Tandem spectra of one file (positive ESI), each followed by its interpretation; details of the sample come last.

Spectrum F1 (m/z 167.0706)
mz 167.0708 | RelativeIntensity 100 | ann C9H11O3+ (precursor); mz 152.0474 | RelativeIntensity 4 | ann C8H8O3+•; mz 151.0397 | RelativeIntensity 2 | ann C8H7O3+ loss of CH4; mz 137.0603 | RelativeIntensity 1; mz 134.0368 | RelativeIntensity 1;
mz 126.0554 | RelativeIntensity 1; mz 124.0535 | RelativeIntensity 4 | ann C7H8O2+•; mz 123.0447 | RelativeIntensity 14 | ann C7H7O2+ loss of C2H4O; mz 107.0502 | RelativeIntensity 1 | ann C7H7O+ loss of C2H4O2; mz 106.0420 | RelativeIntensity 3 | ann C7H6O+•;
mz 105.0341 | RelativeIntensity 1 | ann C7H5O+ loss of C2H6O2; mz 84.9604 | RelativeIntensity 2; mz 79.0550 | RelativeIntensity 1 | ann C6H7+ loss of C3H4O3; mz 78.0472 | RelativeIntensity 6
Annotation: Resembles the [M+H]+ spectrum of 4-Allylpyrocatechol (C=CCc1ccc(O)c(O)c1, m/z 151.0754); the precursor differs by +O. Formula C9H10O3, [M+H]+. The scaffold is a hypothesis. Retention 8.8 min.

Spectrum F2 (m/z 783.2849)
mz 404.1409 | RelativeIntensity 16; mz 403.1376 | RelativeIntensity 100 | ann C19H24NaO8+; mz 207.0607 | RelativeIntensity 3; mz 206.0556 | RelativeIntensity 23 | ann C9H11NaO4+•
Annotation: Composition C38H48NaO16+; not identified further. (p = 0.96). Retention 8.8 min.

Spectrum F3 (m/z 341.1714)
mz 324.1401 | RelativeIntensity 10; mz 323.1300 | RelativeIntensity 16; mz 311.1275 | RelativeIntensity 13; mz 306.1343 | RelativeIntensity 11 | ann C16H20NO5+ loss of H2O + NH3; mz 291.1023 | RelativeIntensity 11;
mz 248.0834 | RelativeIntensity 9; mz 229.1555 | RelativeIntensity 8 | ann C11H21N2O3+ loss of C5H4O3; mz 217.0863 | RelativeIntensity 16 | ann C13H13O3+ loss of C3H12N2O3; mz 204.1024 | RelativeIntensity 11 | ann C12H14NO2+ loss of C4H11NO4; mz 187.0760 | RelativeIntensity 25 | ann C12H11O2+ loss of C4H14N2O4;
mz 186.0925 | RelativeIntensity 11 | ann C12H12NO+ loss of C4H13NO5; mz 163.0950 | RelativeIntensity 16; mz 163.0604 | RelativeIntensity 12 | ann C6H11O5+ loss of C10H14N2O; mz 162.0918 | RelativeIntensity 100 | ann C10H12NO+ loss of C6H13NO5; mz 145.0851 | RelativeIntensity 14;
mz 145.0496 | RelativeIntensity 10 | ann C6H9O4+ loss of C10H16N2O2; mz 144.0813 | RelativeIntensity 99 | ann C10H10N+ loss of C6H15NO6; mz 137.0602 | RelativeIntensity 51 | ann C8H9O2+; mz 127.0394 | RelativeIntensity 8 | ann C6H7O3+; mz 86.0971 | RelativeIntensity 12 | ann C5H12N+;
mz 85.0292 | RelativeIntensity 32 | ann C4H5O2+; mz 70.0659 | RelativeIntensity 17 | ann C4H8N+
Annotation: Ion C16H25N2O6+, likely [M+NH4]+ of C16H21NO6; structure open. (p = 0.94). Retention 8.8 min.
Possible structures for C16H21NO6 [M+NH4]+ (probability): OCC1OC(OCCc2c[nH]c3ccccc23)C(O)C(O)C1O: 10%; OCCc1cn(C2OC(CO)C(O)C(O)C2O)c2ccccc12 (in silico): 3%; something else: 87%

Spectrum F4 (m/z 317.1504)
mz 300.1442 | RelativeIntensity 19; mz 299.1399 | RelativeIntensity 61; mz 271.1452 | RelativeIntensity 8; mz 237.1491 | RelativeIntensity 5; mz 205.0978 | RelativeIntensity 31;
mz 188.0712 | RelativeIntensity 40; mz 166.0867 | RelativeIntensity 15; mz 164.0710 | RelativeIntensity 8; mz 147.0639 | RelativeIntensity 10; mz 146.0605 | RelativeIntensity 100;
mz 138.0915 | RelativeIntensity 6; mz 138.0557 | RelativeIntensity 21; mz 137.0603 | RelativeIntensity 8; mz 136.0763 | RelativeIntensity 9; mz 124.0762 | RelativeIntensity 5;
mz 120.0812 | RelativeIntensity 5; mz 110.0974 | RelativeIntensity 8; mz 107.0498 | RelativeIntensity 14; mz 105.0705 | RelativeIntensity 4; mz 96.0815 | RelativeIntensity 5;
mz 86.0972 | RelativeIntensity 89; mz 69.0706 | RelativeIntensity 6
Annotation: Unassigned. Retention 8.8 min.

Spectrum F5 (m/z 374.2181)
mz 213.1119 | RelativeIntensity 14; mz 177.0915 | RelativeIntensity 17 | ann C11H13O2+ loss of C7H19NO5; mz 175.0760 | RelativeIntensity 13 | ann C11H11O2+ loss of C7H21NO5; mz 167.0708 | RelativeIntensity 46 | ann C9H11O3+; mz 163.0758 | RelativeIntensity 24 | ann C10H11O2+;
mz 147.0805 | RelativeIntensity 18 | ann C10H11O+; mz 142.1232 | RelativeIntensity 9 | ann C8H16NO+; mz 137.0602 | RelativeIntensity 100 | ann C8H9O2+; mz 131.0495 | RelativeIntensity 14 | ann C9H7O+; mz 127.0394 | RelativeIntensity 23 | ann C6H7O3+;
mz 120.0659 | RelativeIntensity 18 | ann C4H10NO3+; mz 119.0861 | RelativeIntensity 19 | ann C9H11+; mz 107.0500 | RelativeIntensity 35 | ann C7H7O+; mz 105.0188 | RelativeIntensity 8 | ann C3H5O4+; mz 97.0655 | RelativeIntensity 16 | ann C6H9O+;
mz 93.0706 | RelativeIntensity 8 | ann C7H9+; mz 91.0550 | RelativeIntensity 35 | ann C7H7+; mz 86.0971 | RelativeIntensity 49 | ann C5H12N+; mz 85.0291 | RelativeIntensity 23 | ann C4H5O2+; mz 84.0816 | RelativeIntensity 24 | ann C5H10N+;
mz 74.0607 | RelativeIntensity 8 | ann C3H8NO+; mz 69.0343 | RelativeIntensity 15 | ann C4H5O+
Annotation: Ion formula probably C18H32NO7+. (p = 0.79). Retention 8.9 min.

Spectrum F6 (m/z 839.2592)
mz 839.2591 | RelativeIntensity 100 | ann C36H48NaO21+ (precursor); mz 718.8772 | RelativeIntensity 3; mz 677.2032 | RelativeIntensity 4; mz 615.1923 | RelativeIntensity 3; mz 572.1646 | RelativeIntensity 2;
mz 571.1667 | RelativeIntensity 10 | ann C23H32NaO15+; mz 417.4160 | RelativeIntensity 2; mz 410.1153 | RelativeIntensity 3; mz 409.1109 | RelativeIntensity 21; mz 365.1062 | RelativeIntensity 8;
mz 363.1053 | RelativeIntensity 2; mz 348.0998 | RelativeIntensity 3; mz 347.0959 | RelativeIntensity 44 | ann C12H20NaO10+; mz 247.0579 | RelativeIntensity 29; mz 209.1335 | RelativeIntensity 2;
mz 203.0538 | RelativeIntensity 8 | ann C6H12NaO6+; mz 185.0425 | RelativeIntensity 8 | ann C6H10NaO5+; mz 127.0394 | RelativeIntensity 4 | ann C6H7O3+; mz 107.0498 | RelativeIntensity 71 | ann C7H7O+; mz 85.0292 | RelativeIntensity 8 | ann C4H5O2+;
mz 70.0658 | RelativeIntensity 4; mz 69.0341 | RelativeIntensity 3
Annotation: Ion C36H48NaO21+, likely [M+Na]+ of C36H48O21; structure open. (p = 0.98). Retention 9.0 min.

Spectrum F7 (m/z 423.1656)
mz 383.0907 | RelativeIntensity 27; mz 327.1235 | RelativeIntensity 9 | ann C19H19O5+ loss of C2H8O4; mz 285.1141 | RelativeIntensity 13 | ann C17H17O4+ loss of C4H10O5; mz 262.1161 | RelativeIntensity 18; mz 261.1130 | RelativeIntensity 100 | ann C15H17O4+ loss of C6H10O5;
mz 245.1404 | RelativeIntensity 9 | ann C12H21O5+ loss of C9H6O4; mz 228.0971 | RelativeIntensity 9; mz 227.1262 | RelativeIntensity 14; mz 227.0921 | RelativeIntensity 100 | ann C11H15O5+ loss of C10H12O4; mz 209.0819 | RelativeIntensity 13 | ann C11H13O4+;
mz 191.1065 | RelativeIntensity 9; mz 181.0501 | RelativeIntensity 68 | ann C9H9O4+; mz 155.0707 | RelativeIntensity 57 | ann C8H11O3+; mz 151.0759 | RelativeIntensity 71 | ann C9H11O2+; mz 140.0473 | RelativeIntensity 39 | ann C7H8O3+•;
mz 137.0602 | RelativeIntensity 75 | ann C8H9O2+; mz 123.0445 | RelativeIntensity 22 | ann C7H7O2+; mz 109.0655 | RelativeIntensity 9 | ann C7H9O+; mz 107.0498 | RelativeIntensity 19 | ann C7H7O+; mz 91.0549 | RelativeIntensity 12 | ann C7H7+;
mz 85.0291 | RelativeIntensity 25 | ann C4H5O2+; mz 73.0292 | RelativeIntensity 26 | ann C3H5O2+
Annotation: Ion C21H27O9+, likely [M+H]+ of C21H26O9; structure open. (p = 0.97). Retention 9.0 min.

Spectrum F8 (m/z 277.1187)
mz 277.1184 | RelativeIntensity 5 | ann C14H17N2O4+ (precursor); mz 260.0904 | RelativeIntensity 3; mz 259.1097 | RelativeIntensity 3; mz 148.0760 | RelativeIntensity 4; mz 132.0531 | RelativeIntensity 12;
mz 131.0497 | RelativeIntensity 100 | ann C9H7O+ loss of C5H10N2O3; mz 130.0700 | RelativeIntensity 3; mz 129.0664 | RelativeIntensity 38 | ann C5H9N2O2+ loss of C9H8O2; mz 103.0549 | RelativeIntensity 16 | ann C8H7+ loss of C6H10N2O4; mz 101.0717 | RelativeIntensity 9 | ann C4H9N2O+ loss of C10H8O3;
mz 84.0451 | RelativeIntensity 7 | ann C4H6NO+ loss of C10H11NO3; mz 83.0611 | RelativeIntensity 11 | ann C4H7N2+ loss of C10H10O4
Annotation: Ion C14H17N2O4+, likely [M+H]+ of C14H16N2O4; structure open. (p = 0.96). Retention 9.0 min.
Possible structures for C14H16N2O4 [M+H]+ (probability): NC(=O)CCC(NC(=O)C=Cc1ccccc1)C(=O)O (in silico): 20%; something else: 80%

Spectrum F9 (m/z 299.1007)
mz 299.1017 | RelativeIntensity 100 | ann C14H16N2NaO4+ (precursor); mz 283.1746 | RelativeIntensity 14; mz 282.0759 | RelativeIntensity 6 | ann C14H13NNaO4+ loss of NH3; mz 271.0980 | RelativeIntensity 12; mz 263.1651 | RelativeIntensity 6;
mz 254.1402 | RelativeIntensity 6; mz 239.1547 | RelativeIntensity 6; mz 213.1124 | RelativeIntensity 7; mz 208.1125 | RelativeIntensity 9; mz 187.0019 | RelativeIntensity 6;
mz 181.0790 | RelativeIntensity 10; mz 180.1024 | RelativeIntensity 6 | ann C10H14NO2+ loss of C4H2NNaO2; mz 169.0591 | RelativeIntensity 10 | ann C5H10N2NaO3+ loss of C9H6O; mz 151.0485 | RelativeIntensity 5 | ann C5H8N2NaO2+ loss of C9H8O2; mz 138.0554 | RelativeIntensity 5 | ann C7H8NO2+ loss of C7H8NNaO2;
mz 130.9388 | RelativeIntensity 9; mz 107.0497 | RelativeIntensity 10 | ann C7H7O+ loss of C7H9N2NaO3; mz 105.0706 | RelativeIntensity 6 | ann C8H9+ loss of C6H7N2NaO4; mz 91.0549 | RelativeIntensity 8 | ann C7H7+; mz 89.0605 | RelativeIntensity 16;
mz 81.0707 | RelativeIntensity 5 | ann C6H9+; mz 67.0551 | RelativeIntensity 7 | ann C5H7+
Annotation: Composition C14H16N2NaO4+; not identified further. Another ion of the same compound would help confirm this. (p = 0.91). Retention 9.0 min.

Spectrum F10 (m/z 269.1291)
mz 269.1294 | RelativeIntensity 32 | ann C16H17N2O2+ (precursor); mz 251.1191 | RelativeIntensity 4; mz 195.1020 | RelativeIntensity 5; mz 140.0710 | RelativeIntensity 3; mz 131.0691 | RelativeIntensity 11;
mz 130.0657 | RelativeIntensity 100 | ann C9H8N+ loss of C7H9NO2; mz 122.0607 | RelativeIntensity 6 | ann C7H8NO+ loss of C9H9NO; mz 107.0497 | RelativeIntensity 3
Annotation: Ion C16H17N2O2+, likely [M+H]+ of C16H16N2O2; structure open. Likely class: Indoles and derivatives. (p = 0.97). Retention 9.1 min.

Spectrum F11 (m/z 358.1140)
mz 295.0808 | RelativeIntensity 6; mz 277.0723 | RelativeIntensity 3; mz 189.0554 | RelativeIntensity 4 | ann C11H9O3+ loss of C4H11NO6; mz 180.0747 | RelativeIntensity 9; mz 179.0708 | RelativeIntensity 60 | ann C10H11O3+ loss of C5H9NO6;
mz 167.0710 | RelativeIntensity 4; mz 161.0600 | RelativeIntensity 12 | ann C10H9O2+ loss of C5H11NO7; mz 145.0652 | RelativeIntensity 16 | ann C10H9O+; mz 137.0602 | RelativeIntensity 3; mz 136.0329 | RelativeIntensity 2;
mz 135.0293 | RelativeIntensity 42 | ann C4H7O5+; mz 119.0498 | RelativeIntensity 2; mz 117.0703 | RelativeIntensity 10 | ann C9H9+; mz 107.0499 | RelativeIntensity 3; mz 107.0345 | RelativeIntensity 5 | ann C3H7O4+;
mz 99.0084 | RelativeIntensity 3; mz 92.0583 | RelativeIntensity 6; mz 91.0550 | RelativeIntensity 79 | ann C7H7+; mz 90.0275 | RelativeIntensity 4; mz 89.0241 | RelativeIntensity 100 | ann C3H5O3+;
mz 86.0973 | RelativeIntensity 5; mz 71.0136 | RelativeIntensity 16 | ann C3H3O2+
Annotation: Composition C15H20NO9+; not identified further. (p = 0.98). Retention 9.1 min.

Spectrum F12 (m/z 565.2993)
mz 565.2988 | RelativeIntensity 7 | ann C26H41N6O8+ (precursor); mz 547.2886 | RelativeIntensity 3; mz 435.2081 | RelativeIntensity 9; mz 434.2050 | RelativeIntensity 34 | ann C20H28N5O6+ loss of C6H13NO2; mz 417.1807 | RelativeIntensity 3;
mz 406.2079 | RelativeIntensity 5; mz 389.1807 | RelativeIntensity 4; mz 336.1386 | RelativeIntensity 6; mz 335.1358 | RelativeIntensity 32 | ann C15H19N4O5+; mz 290.1142 | RelativeIntensity 7 | ann C14H16N3O4+;
mz 235.1441 | RelativeIntensity 6; mz 233.0936 | RelativeIntensity 4; mz 172.0722 | RelativeIntensity 28 | ann C6H10N3O3+; mz 155.0453 | RelativeIntensity 12 | ann C6H7N2O3+; mz 144.0774 | RelativeIntensity 3;
mz 137.0797 | RelativeIntensity 8; mz 136.0761 | RelativeIntensity 100 | ann C8H10NO+; mz 127.0506 | RelativeIntensity 14 | ann C5H7N2O2+; mz 119.0497 | RelativeIntensity 4 | ann C8H7O+; mz 107.0498 | RelativeIntensity 3;
mz 91.0550 | RelativeIntensity 3; mz 72.0816 | RelativeIntensity 18 | ann C4H10N+
Annotation: Ion C26H41N6O8+, likely [M+H]+ of C26H40N6O8; structure open. (p = 1.00). Retention 9.1 min.

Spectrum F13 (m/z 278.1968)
mz 261.0657 | RelativeIntensity 8; mz 207.1387 | RelativeIntensity 8 | ann C13H19O2+ loss of H9NO3; mz 190.1159 | RelativeIntensity 14; mz 189.1127 | RelativeIntensity 100 | ann C9H17O4+ loss of C4H11NO; mz 179.1438 | RelativeIntensity 4 | ann C12H19O+ loss of CH9NO4;
mz 171.1023 | RelativeIntensity 10; mz 161.1329 | RelativeIntensity 5 | ann C12H17+ loss of CH11NO5; mz 149.0238 | RelativeIntensity 65; mz 126.1000 | RelativeIntensity 5; mz 125.0966 | RelativeIntensity 35 | ann C8H13O+ loss of C5H15NO4;
mz 107.0861 | RelativeIntensity 10 | ann C8H11+ loss of C5H17NO5; mz 98.1053 | RelativeIntensity 4; mz 97.1019 | RelativeIntensity 35 | ann C7H13+ loss of C6H15NO5; mz 95.0861 | RelativeIntensity 4 | ann C7H11+ loss of C6H17NO5; mz 93.0706 | RelativeIntensity 5 | ann C7H9+ loss of C6H19NO5;
mz 83.0863 | RelativeIntensity 13 | ann C6H11+ loss of C7H17NO5; mz 81.0706 | RelativeIntensity 7 | ann C6H9+ loss of C7H19NO5; mz 79.0549 | RelativeIntensity 4 | ann C6H7+ loss of C7H21NO5; mz 70.0659 | RelativeIntensity 7; mz 67.0551 | RelativeIntensity 7 | ann C5H7+;
mz 57.0713 | RelativeIntensity 8; mz 55.0557 | RelativeIntensity 7
Annotation: Ion C13H28NO5+, likely [M+NH4]+ of C13H24O5; structure open. (p = 0.95). Retention 9.1 min.
Possible structures for C13H24O5 [M+NH4]+ (probability): 9-(4-hydroxybutoxy)-9-oxononanoic acid, O=C(O)CCCCCCCC(=O)OCCCCO: 17%; 9-(2-hydroxybutoxy)-9-oxononanoic acid, CCC(O)COC(=O)CCCCCCCC(=O)O: 12%; something else: 71%

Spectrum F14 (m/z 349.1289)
mz 332.1188 | RelativeIntensity 3; mz 331.1183 | RelativeIntensity 17; mz 304.1259 | RelativeIntensity 3; mz 303.1234 | RelativeIntensity 11 | ann C17H19O5+ loss of CH2O2; mz 263.0822 | RelativeIntensity 8;
mz 211.0748 | RelativeIntensity 3; mz 208.0689 | RelativeIntensity 12; mz 207.0658 | RelativeIntensity 87 | ann C11H11O4+ loss of C7H10O3; mz 183.0814 | RelativeIntensity 4; mz 180.0737 | RelativeIntensity 4;
mz 179.0708 | RelativeIntensity 29 | ann C10H11O3+ loss of C8H10O4; mz 167.0705 | RelativeIntensity 5 | ann C9H11O3+ loss of C9H10O4; mz 152.0428 | RelativeIntensity 10; mz 151.0753 | RelativeIntensity 5 | ann C9H11O2+ loss of C9H10O5; mz 151.0394 | RelativeIntensity 100 | ann C8H7O3+ loss of C10H14O4;
mz 137.0600 | RelativeIntensity 10 | ann C8H9O2+; mz 135.1174 | RelativeIntensity 3; mz 127.0393 | RelativeIntensity 3; mz 107.0499 | RelativeIntensity 4 | ann C7H7O+; mz 93.0703 | RelativeIntensity 3;
mz 87.0447 | RelativeIntensity 3; mz 85.0290 | RelativeIntensity 4 | ann C4H5O2+
Annotation: Ion C18H21O7+, likely [M+H]+ of C18H20O7; structure open. (p = 0.98). Retention 9.1 min.
Possible structures for C18H20O7 [M+H]+ (probability): COc1cc(C(=O)C(CO)c2cc(OC)c(O)c(OC)c2)ccc1O: 10%; something else: 90%

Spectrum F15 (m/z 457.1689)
mz 457.1680 | RelativeIntensity 100 | ann C19H30NaO11+ (precursor); mz 414.1826 | RelativeIntensity 12; mz 413.1792 | RelativeIntensity 56 | ann C18H30NaO9+ loss of CO2; mz 372.1707 | RelativeIntensity 2; mz 371.1685 | RelativeIntensity 22 | ann C16H28NaO8+ loss of C3H2O3;
mz 295.1521 | RelativeIntensity 5; mz 289.0539 | RelativeIntensity 4 | ann C9H14NaO9+ loss of C10H16O2; mz 277.1772 | RelativeIntensity 2; mz 273.0962 | RelativeIntensity 2; mz 245.0641 | RelativeIntensity 5 | ann C8H14NaO7+;
mz 210.1180 | RelativeIntensity 1; mz 209.1153 | RelativeIntensity 19 | ann C10H18NaO3+; mz 203.0532 | RelativeIntensity 5 | ann C6H12NaO6+; mz 191.1046 | RelativeIntensity 6 | ann C10H16NaO2+; mz 175.1199 | RelativeIntensity 1;
mz 107.0497 | RelativeIntensity 2; mz 84.0814 | RelativeIntensity 4
Annotation: Ion C19H30NaO11+, likely [M+Na]+ of C19H30O11; structure open. (p = 0.95). Retention 9.1 min.

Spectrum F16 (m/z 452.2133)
mz 417.1768 | RelativeIntensity 28 | ann C19H29O10+ loss of H2O + NH3; mz 409.1277 | RelativeIntensity 18; mz 273.1707 | RelativeIntensity 31 | ann C14H25O5+ loss of C5H9NO6; mz 255.1595 | RelativeIntensity 42 | ann C14H23O4+ loss of C5H11NO7; mz 237.1499 | RelativeIntensity 23 | ann C14H21O3+;
mz 173.1328 | RelativeIntensity 13 | ann C13H17+; mz 169.1228 | RelativeIntensity 100 | ann C10H17O2+; mz 151.1123 | RelativeIntensity 50 | ann C10H15O+; mz 137.0603 | RelativeIntensity 30 | ann C8H9O2+; mz 133.1017 | RelativeIntensity 21 | ann C10H13+;
mz 127.0393 | RelativeIntensity 14 | ann C6H7O3+; mz 123.1175 | RelativeIntensity 34 | ann C9H15+; mz 109.1020 | RelativeIntensity 22 | ann C8H13+; mz 107.0861 | RelativeIntensity 43 | ann C8H11+; mz 107.0497 | RelativeIntensity 14 | ann C7H7O+;
mz 105.0706 | RelativeIntensity 13 | ann C8H9+; mz 97.0292 | RelativeIntensity 12 | ann C5H5O2+; mz 95.0863 | RelativeIntensity 20 | ann C7H11+; mz 93.0706 | RelativeIntensity 14 | ann C7H9+; mz 85.0293 | RelativeIntensity 29 | ann C4H5O2+;
mz 81.0707 | RelativeIntensity 26 | ann C6H9+; mz 71.0499 | RelativeIntensity 17 | ann C4H7O+
Annotation: Composition C19H34NO11+; not identified further. (p = 0.97). Retention 9.1 min.

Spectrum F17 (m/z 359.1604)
mz 254.1222 | RelativeIntensity 13; mz 253.1190 | RelativeIntensity 100 | ann C12H17N2O4+ loss of C7H6O; mz 235.1085 | RelativeIntensity 2; mz 207.1134 | RelativeIntensity 12 | ann C11H15N2O2+ loss of C8H8O3; mz 167.0901 | RelativeIntensity 6;
mz 167.0707 | RelativeIntensity 4 | ann C9H11O3+ loss of C10H12N2O2; mz 166.0867 | RelativeIntensity 54 | ann C9H12NO2+ loss of C10H11NO3; mz 149.0605 | RelativeIntensity 2; mz 137.0605 | RelativeIntensity 2; mz 136.1128 | RelativeIntensity 3;
mz 131.0501 | RelativeIntensity 3; mz 121.0846 | RelativeIntensity 4; mz 121.0658 | RelativeIntensity 3; mz 120.0813 | RelativeIntensity 48 | ann C8H10N+; mz 108.0531 | RelativeIntensity 6;
mz 107.0498 | RelativeIntensity 84 | ann C7H7O+; mz 85.0294 | RelativeIntensity 2; mz 74.0611 | RelativeIntensity 2; mz 60.0453 | RelativeIntensity 29 | ann C2H6NO+
Annotation: Ion C19H23N2O5+, likely [M+H]+ of C19H22N2O5; structure open. (p = 0.96). Retention 9.2 min.

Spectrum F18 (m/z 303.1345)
mz 303.1331 | RelativeIntensity 26 | ann C16H19N2O4+ (precursor); mz 286.1273 | RelativeIntensity 8; mz 285.1242 | RelativeIntensity 33 | ann C16H17N2O3+ loss of H2O; mz 258.1338 | RelativeIntensity 22; mz 257.1292 | RelativeIntensity 86 | ann C15H17N2O2+ loss of CH2O2;
mz 243.1129 | RelativeIntensity 7; mz 240.1012 | RelativeIntensity 9; mz 229.1337 | RelativeIntensity 13; mz 212.1074 | RelativeIntensity 26 | ann C14H14NO+ loss of C2H5NO3; mz 198.0922 | RelativeIntensity 6 | ann C13H12NO+ loss of C3H7NO3;
mz 184.1121 | RelativeIntensity 6 | ann C13H14N+ loss of C3H5NO4; mz 150.0556 | RelativeIntensity 21 | ann C8H8NO2+ loss of C8H11NO2; mz 148.0399 | RelativeIntensity 9 | ann C8H6NO2+ loss of C8H13NO2; mz 138.0918 | RelativeIntensity 28 | ann C8H12NO+ loss of C8H7NO3; mz 137.0795 | RelativeIntensity 6;
mz 137.0599 | RelativeIntensity 7 | ann C8H9O2+ loss of C8H10N2O2; mz 136.0761 | RelativeIntensity 47 | ann C8H10NO+ loss of C8H9NO3; mz 123.0639 | RelativeIntensity 9; mz 122.0606 | RelativeIntensity 100 | ann C7H8NO+ loss of C9H11NO3; mz 107.0497 | RelativeIntensity 22 | ann C7H7O+ loss of C9H12N2O3;
mz 94.0659 | RelativeIntensity 14 | ann C6H8N+; mz 67.0551 | RelativeIntensity 10 | ann C5H7+
Annotation: Composition C16H19N2O4+; not identified further. (p = 1.00). Retention 9.2 min.

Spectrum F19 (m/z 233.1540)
mz 233.1530 | RelativeIntensity 52 | ann C15H21O2+ (precursor); mz 216.0660 | RelativeIntensity 38; mz 215.0821 | RelativeIntensity 67; mz 206.1035 | RelativeIntensity 22; mz 188.0915 | RelativeIntensity 20;
mz 188.0710 | RelativeIntensity 45; mz 187.0880 | RelativeIntensity 33; mz 173.1336 | RelativeIntensity 30 | ann C13H17+ loss of C2H4O2; mz 173.0964 | RelativeIntensity 20 | ann C12H13O+ loss of C3H8O; mz 173.0717 | RelativeIntensity 19;
mz 160.0762 | RelativeIntensity 27; mz 147.1172 | RelativeIntensity 100 | ann C11H15+ loss of C4H6O2; mz 145.1011 | RelativeIntensity 35 | ann C11H13+ loss of C4H8O2; mz 138.0553 | RelativeIntensity 24; mz 135.1172 | RelativeIntensity 20 | ann C10H15+ loss of C5H6O2;
mz 131.0859 | RelativeIntensity 29 | ann C10H11+ loss of C5H10O2; mz 119.0860 | RelativeIntensity 36 | ann C9H11+ loss of C6H10O2; mz 107.0861 | RelativeIntensity 41 | ann C8H11+ loss of C7H10O2; mz 105.0705 | RelativeIntensity 46 | ann C8H9+ loss of C7H12O2; mz 93.0706 | RelativeIntensity 30 | ann C7H9+ loss of C8H12O2;
mz 81.0343 | RelativeIntensity 54 | ann C5H5O+ loss of C10H16O; mz 73.0291 | RelativeIntensity 38 | ann C3H5O2+ loss of C12H16
Annotation: Composition C15H21O2+; not identified further. (p = 1.00). Retention 9.2 min.

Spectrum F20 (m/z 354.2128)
mz 201.0550 | RelativeIntensity 12; mz 176.1370 | RelativeIntensity 8; mz 175.1335 | RelativeIntensity 58 | ann C9H19O3+ loss of C6H13NO5; mz 158.1264 | RelativeIntensity 13; mz 157.1228 | RelativeIntensity 100 | ann C9H17O2+ loss of C6H15NO6;
mz 140.1150 | RelativeIntensity 9; mz 139.1122 | RelativeIntensity 68 | ann C9H15O+; mz 137.0601 | RelativeIntensity 6 | ann C8H9O2+; mz 127.0394 | RelativeIntensity 6 | ann C6H7O3+; mz 121.1016 | RelativeIntensity 26 | ann C9H13+;
mz 111.1176 | RelativeIntensity 9 | ann C8H15+; mz 109.0290 | RelativeIntensity 6 | ann C6H5O2+; mz 103.0761 | RelativeIntensity 15 | ann C5H11O2+; mz 97.1019 | RelativeIntensity 14 | ann C7H13+; mz 97.0655 | RelativeIntensity 8 | ann C6H9O+;
mz 97.0291 | RelativeIntensity 9 | ann C5H5O2+; mz 95.0861 | RelativeIntensity 6 | ann C7H11+; mz 93.0705 | RelativeIntensity 11 | ann C7H9+; mz 85.0292 | RelativeIntensity 24 | ann C4H5O2+; mz 81.0707 | RelativeIntensity 18 | ann C6H9+;
mz 69.0707 | RelativeIntensity 28 | ann C5H9+; mz 69.0343 | RelativeIntensity 6 | ann C4H5O+
Annotation: Ion C15H32NO8+, likely [M+NH4]+ of C15H28O8; structure open. (p = 0.95). Retention 9.3 min.

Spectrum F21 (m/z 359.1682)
mz 359.1687 | RelativeIntensity 90 | ann C15H28NaO8+ (precursor); mz 279.1021 | RelativeIntensity 5; mz 205.0861 | RelativeIntensity 12 | ann C12H13O3+ loss of C3H15NaO5; mz 193.0864 | RelativeIntensity 10 | ann C11H13O3+ loss of C4H15NaO5; mz 187.0759 | RelativeIntensity 13 | ann C12H11O2+ loss of C3H17NaO6;
mz 179.0710 | RelativeIntensity 8 | ann C10H11O3+ loss of C5H17NaO5; mz 175.0760 | RelativeIntensity 21 | ann C11H11O2+ loss of C4H17NaO6; mz 162.0676 | RelativeIntensity 8; mz 161.0601 | RelativeIntensity 23 | ann C10H9O2+ loss of C5H19NaO6; mz 151.0759 | RelativeIntensity 8 | ann C9H11O2+;
mz 149.0603 | RelativeIntensity 10 | ann C9H9O2+; mz 147.0446 | RelativeIntensity 10 | ann C9H7O2+; mz 138.0635 | RelativeIntensity 9; mz 137.0602 | RelativeIntensity 100 | ann C8H9O2+; mz 133.0655 | RelativeIntensity 6 | ann C9H9O+;
mz 131.0497 | RelativeIntensity 11 | ann C9H7O+; mz 121.0653 | RelativeIntensity 6 | ann C8H9O+; mz 119.0497 | RelativeIntensity 20 | ann C8H7O+; mz 107.0498 | RelativeIntensity 5 | ann C7H7O+; mz 105.0708 | RelativeIntensity 6 | ann C8H9+;
mz 103.0550 | RelativeIntensity 7 | ann C8H7+; mz 91.0550 | RelativeIntensity 14 | ann C7H7+
Annotation: Ion C15H28NaO8+, likely [M+Na]+ of C15H28O8; structure open. Another ion of the same compound would help confirm this. (p = 0.91). Retention 9.3 min.

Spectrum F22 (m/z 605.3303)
mz 605.3317 | RelativeIntensity 26 | ann C29H45N6O8+ (precursor); mz 501.2920 | RelativeIntensity 5; mz 500.2881 | RelativeIntensity 12 | ann C26H38N5O5+ loss of C3H7NO3; mz 414.2585 | RelativeIntensity 4; mz 413.2566 | RelativeIntensity 12;
mz 380.1655 | RelativeIntensity 6; mz 379.1620 | RelativeIntensity 35; mz 362.1345 | RelativeIntensity 4; mz 343.1408 | RelativeIntensity 4; mz 274.1188 | RelativeIntensity 8;
mz 257.0925 | RelativeIntensity 5; mz 227.1757 | RelativeIntensity 8 | ann C12H23N2O2+; mz 199.1810 | RelativeIntensity 15 | ann C11H23N2O+; mz 170.0605 | RelativeIntensity 10 | ann C11H8NO+; mz 160.0957 | RelativeIntensity 11;
mz 159.0921 | RelativeIntensity 100 | ann C10H11N2+; mz 156.0815 | RelativeIntensity 4; mz 141.1030 | RelativeIntensity 6 | ann C7H13N2O+; mz 132.0813 | RelativeIntensity 11 | ann C9H10N+; mz 130.0656 | RelativeIntensity 22 | ann C9H8N+;
mz 87.1005 | RelativeIntensity 4; mz 86.0972 | RelativeIntensity 81 | ann C5H12N+
Annotation: Ion C29H45N6O8+, likely [M+H]+ of C29H44N6O8; structure open. (p = 1.00). Retention 9.3 min.

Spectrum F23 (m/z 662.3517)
mz 662.3535 | RelativeIntensity 67 | ann C31H48N7O9+ (precursor); mz 644.3365 | RelativeIntensity 5; mz 544.2985 | RelativeIntensity 11; mz 543.2935 | RelativeIntensity 18 | ann C24H41N5O9+•; mz 526.2626 | RelativeIntensity 4;
mz 472.2559 | RelativeIntensity 17 | ann C23H38NO9+ loss of C8H10N6; mz 326.1931 | RelativeIntensity 6; mz 325.1885 | RelativeIntensity 34 | ann C15H25N4O4+; mz 308.1610 | RelativeIntensity 28 | ann C13H20N6O3+•; mz 307.1778 | RelativeIntensity 6 | ann C15H23N4O3+;
mz 266.1507 | RelativeIntensity 32 | ann C13H20N3O3+; mz 263.1374 | RelativeIntensity 4; mz 220.1450 | RelativeIntensity 34 | ann C12H18N3O+; mz 212.1036 | RelativeIntensity 13 | ann C9H14N3O3+; mz 211.1449 | RelativeIntensity 6 | ann C11H19N2O2+;
mz 195.0774 | RelativeIntensity 14 | ann C9H11N2O3+; mz 183.1497 | RelativeIntensity 15 | ann C10H19N2O+; mz 125.0717 | RelativeIntensity 28 | ann C6H9N2O+; mz 120.0816 | RelativeIntensity 33 | ann C8H10N+; mz 86.0972 | RelativeIntensity 100 | ann C5H12N+;
mz 70.0660 | RelativeIntensity 75 | ann C4H8N+; mz 69.0707 | RelativeIntensity 4 | ann C5H9+
Annotation: Ion C31H48N7O9+, likely [M+H]+ of C31H47N7O9; structure open. Likely class: Carboxylic acids and derivatives. (p = 0.99). Retention 9.5 min.

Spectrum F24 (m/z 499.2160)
mz 499.2173 | RelativeIntensity 100 | ann C22H36NaO11+ (precursor); mz 456.2314 | RelativeIntensity 6; mz 455.2271 | RelativeIntensity 26 | ann C21H36NaO9+ loss of CO2; mz 437.2176 | RelativeIntensity 2 | ann C21H34NaO8+ loss of CH2O3; mz 414.2209 | RelativeIntensity 2;
mz 413.2167 | RelativeIntensity 8 | ann C19H34NaO8+ loss of C3H2O3; mz 395.2069 | RelativeIntensity 1; mz 289.0538 | RelativeIntensity 6 | ann C9H14NaO9+; mz 251.1626 | RelativeIntensity 2 | ann C13H24NaO3+; mz 245.0648 | RelativeIntensity 2 | ann C8H14NaO7+;
mz 227.0526 | RelativeIntensity 1; mz 145.0652 | RelativeIntensity 1; mz 107.0501 | RelativeIntensity 1; mz 95.0859 | RelativeIntensity 1; mz 70.0660 | RelativeIntensity 1
Annotation: Ion C22H36NaO11+, likely [M+Na]+ of C22H36O11; structure open. (p = 0.95). Retention 9.5 min.

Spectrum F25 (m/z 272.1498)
mz 272.1501 | RelativeIntensity 74 | ann C13H22NO5+ (precursor); mz 255.1619 | RelativeIntensity 7; mz 254.1396 | RelativeIntensity 17 | ann C13H20NO4+ loss of H2O; mz 244.1551 | RelativeIntensity 10 | ann C12H22NO4+ loss of CO; mz 237.1492 | RelativeIntensity 6;
mz 227.1480 | RelativeIntensity 8; mz 226.1446 | RelativeIntensity 51 | ann C12H20NO3+ loss of CH2O2; mz 209.1371 | RelativeIntensity 15; mz 208.1339 | RelativeIntensity 83 | ann C12H18NO2+ loss of CH2O2 + H2O; mz 203.1277 | RelativeIntensity 5;
mz 180.1389 | RelativeIntensity 15 | ann C11H18NO+ loss of C2H4O4; mz 139.1121 | RelativeIntensity 7 | ann C9H15O+ loss of C4H7NO4; mz 137.0603 | RelativeIntensity 7 | ann C8H9O2+ loss of C5H13NO3; mz 121.1019 | RelativeIntensity 9 | ann C9H13+ loss of C4H9NO5; mz 121.0652 | RelativeIntensity 6 | ann C8H9O+ loss of C5H13NO4;
mz 107.0498 | RelativeIntensity 5 | ann C7H7O+ loss of C6H15NO4; mz 96.0453 | RelativeIntensity 5 | ann C5H6NO+ loss of C8H16O4; mz 95.0863 | RelativeIntensity 6 | ann C7H11+ loss of C6H11NO5; mz 93.0707 | RelativeIntensity 8 | ann C7H9+ loss of C6H13NO5; mz 81.0708 | RelativeIntensity 9 | ann C6H9+ loss of C7H13NO5;
mz 69.0708 | RelativeIntensity 10 | ann C5H9+; mz 60.0453 | RelativeIntensity 100 | ann C2H6NO+
Annotation: Composition C13H22NO5+; not identified further. (p = 0.99). Retention 9.5 min.

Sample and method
Source: Cyrtopodium glutiniferum
Instrument: Q Exactive Plus
Study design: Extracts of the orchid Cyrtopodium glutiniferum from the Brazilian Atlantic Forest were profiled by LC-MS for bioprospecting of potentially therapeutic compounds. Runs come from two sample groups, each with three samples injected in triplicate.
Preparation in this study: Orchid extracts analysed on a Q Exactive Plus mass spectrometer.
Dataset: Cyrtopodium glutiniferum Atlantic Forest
